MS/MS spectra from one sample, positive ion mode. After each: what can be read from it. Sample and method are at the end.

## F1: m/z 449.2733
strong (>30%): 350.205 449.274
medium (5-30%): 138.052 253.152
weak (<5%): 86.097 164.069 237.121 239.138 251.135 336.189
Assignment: Ion C21H38N4NaO5+, likely [M+Na]+ of C21H38N4O5; structure open. RT = 137 s.
Candidates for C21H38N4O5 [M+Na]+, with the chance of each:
CCC(C)C(NC(=O)C(N)C(C)C)C(=O)N1CCCC1C(=O)NC(C(=O)O)C(C)C (in silico): 0.06
CCC(C)C(N)C(=O)NC(C(=O)N1CCCC1C(=O)NC(C(=O)O)C(C)C)C(C)C (in silico): 0.04
CC(C)CC(NC(=O)C(N)C(C)C)C(=O)N1CCCC1C(=O)NC(C(=O)O)C(C)C: 0.04
other: 0.86
Fragment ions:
138.052 C5H9NNaO2+
237.121 C10H18N2NaO3+
253.152 C11H22N2NaO3+
350.205 C16H29N3NaO4+
449.274 C21H38N4NaO5+ precursor

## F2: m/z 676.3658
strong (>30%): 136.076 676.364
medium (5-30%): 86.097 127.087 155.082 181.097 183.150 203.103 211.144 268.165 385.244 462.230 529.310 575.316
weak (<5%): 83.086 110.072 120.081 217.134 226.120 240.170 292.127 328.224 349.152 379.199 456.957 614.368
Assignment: Ion C32H50N7O9+, likely [M+H]+ of C32H49N7O9; structure open. Likely class: Carboxylic acids and derivatives. RT = 142 s.
Candidates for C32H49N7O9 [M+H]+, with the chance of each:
CC(C)CC(NC(=O)C1CCCN1C(=O)CNC(=O)C(CCC(N)=O)NC(=O)C(N)Cc1ccc(O)cc1)C(=O)NC(C(=O)O)C(C)C (in silico): 0.11
other: 0.89
Fragment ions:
83.086 C6H11+
86.097 C5H12N+
110.072 C5H8N3+
120.081 C8H10N+
127.087 C6H11N2O+
136.076 C8H10NO+
155.082 C7H11N2O2+
181.097 C9H13N2O2+
183.150 C10H19N2O+
203.103 C8H15N2O4+
211.144 C11H19N2O2+
217.134 C13H17N2O+
226.120 C12H18O4+•
268.165 C13H22N3O3+
462.230 C17H32N7O8+
614.368 C31H48N7O6+
676.364 C32H50N7O9+ precursor

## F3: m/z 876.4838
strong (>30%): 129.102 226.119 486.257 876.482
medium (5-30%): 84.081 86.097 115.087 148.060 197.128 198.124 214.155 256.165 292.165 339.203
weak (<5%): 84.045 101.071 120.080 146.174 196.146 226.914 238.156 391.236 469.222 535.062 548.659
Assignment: Ion C41H66N9O12+, likely [M+H]+ of C41H65N9O12; structure open. Likely class: Carboxylic acids and derivatives. RT = 138 s.
Fragment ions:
84.045 C4H6NO+
84.081 C5H10N+
86.097 C5H12N+
101.071 C4H9N2O+
115.087 C5H11N2O+
129.102 C6H13N2O+
148.060 C5H10NO4+
197.128 C10H17N2O2+
198.124 C9H16N3O2+
214.155 C10H20N3O2+
226.119 C10H16N3O3+
238.156 C12H20N3O2+
256.165 C12H22N3O3+
391.236 C21H27N8+
876.482 C41H66N9O12+ precursor

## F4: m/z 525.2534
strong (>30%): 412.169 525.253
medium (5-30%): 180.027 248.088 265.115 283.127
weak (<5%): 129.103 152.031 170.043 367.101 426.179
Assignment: Ion C22H38N4NaO9+, likely [M+Na]+ of C22H38N4O9; structure open. RT = 132 s.
Fragment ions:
129.103 C6H13N2O+
152.031 C5H7NNaO3+
170.043 C5H9NNaO4+
180.027 C6H7NNaO4+
265.115 C11H18N2NaO4+
283.127 C11H20N2NaO5+
367.101 C15H20NaO9+
412.169 C16H27N3NaO8+
525.253 C22H38N4NaO9+ precursor

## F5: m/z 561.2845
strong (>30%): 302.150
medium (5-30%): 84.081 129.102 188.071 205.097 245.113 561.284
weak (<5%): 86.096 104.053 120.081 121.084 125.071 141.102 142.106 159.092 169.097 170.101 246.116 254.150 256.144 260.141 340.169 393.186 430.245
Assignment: Composition C27H41N6O5S+; not identified further. RT = 130 s.
Fragment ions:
84.081 C5H10N+
129.102 C6H13N2O+
188.071 C11H10NO2+
205.097 C11H13N2O2+
245.113 C10H17N2O5+
246.116 C11H20NO3S+
561.284 C27H41N6O5S+ precursor

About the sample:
The study covers: Pseudomonas, Bacillus
Instrument: Q Exactive
Study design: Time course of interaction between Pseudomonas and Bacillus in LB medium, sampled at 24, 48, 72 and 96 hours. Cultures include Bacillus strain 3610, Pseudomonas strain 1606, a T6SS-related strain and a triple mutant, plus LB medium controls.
Run details: medium: LB; time: 24 hours
Project: Pseud Bac timecourse
